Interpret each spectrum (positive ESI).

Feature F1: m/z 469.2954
69.0342 33 C4H5O+
83.0497 11 C5H7O+
85.0653 8 C5H9O+
95.0495 64 C6H7O+
113.0599 100 C6H9O2+
131.0703 51 C6H11O3+
161.1324 10 C12H17+
179.0702 11 C10H11O3+
205.0859 7 C12H13O3+
339.2319 12 C23H31O2+
357.2422 8 C23H33O3+
433.2735 20 C29H37O3+
451.2837 32 C29H39O4+
469.2945 38 precursor
Identity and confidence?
Ion formula C29H41O5+; adduct and structure open. Retention 15.5 min.

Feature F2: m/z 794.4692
69.0341 16 C4H5O+
79.0548 2
95.0495 10 C6H7O+
97.0652 100 C6H9O+
98.0685 3
113.0599 31 C6H9O2+
131.0703 19 C6H11O3+
147.0651 3
217.2320 7
217.2387 4
275.0219 4
339.2314 4 C23H31O2+
375.2528 4
Identity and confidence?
Likely formula C42H64O13 ([M+NH4]+, ion C42H68NO13+). Likely class: Steroids and steroid derivatives. Retention 15.5 min.
Possible structures (probability): C=C1C=C(C2C(O)CC34OC35CCC3CC(OC6CC(O)C(OC7OC(C)C(OC8CC(O)C(O)C(C)O8)C(C)O7)C(C)O6)CCC3(C)C5CCC24C)CO1 as [M+NH4]+ 0.07; CON(C1CCC2(C)C(CCC3C2CCC2(C)C(C4=CC(=O)OC4)CCC32O)C1)C1CC(O)C(OC2CC(O)C(OC3CC(O)C(O)C(C)O3)C(C)O2)C(C)O1 as [M+H]+ 0.05; other 0.88

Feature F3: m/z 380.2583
81.0704 3
95.0858 3
135.1167 5 C10H15+
151.1479 4
279.2107 4
293.2262 6 C22H29+
304.3658 3
321.2209 8 C23H29O+
330.2508 5
339.2316 100 C23H31O2+
362.2403 4
362.2679 16
363.2526 3
363.2721 3
Annotation?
Ion formula C25H34NO2+; adduct and structure open. This ion alone may not settle the call. Retention 15.6 min.

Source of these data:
Sample origin: Euploea core
Mass spectrometer: Q Exactive
Study design: Untargeted metabolomics of a gut segment (midgut, MG1) from the butterfly Euploea core.
Dataset: Euploeacore ECMG1gutsegment untargeted mzxml
Keywords: euploea core
Accession: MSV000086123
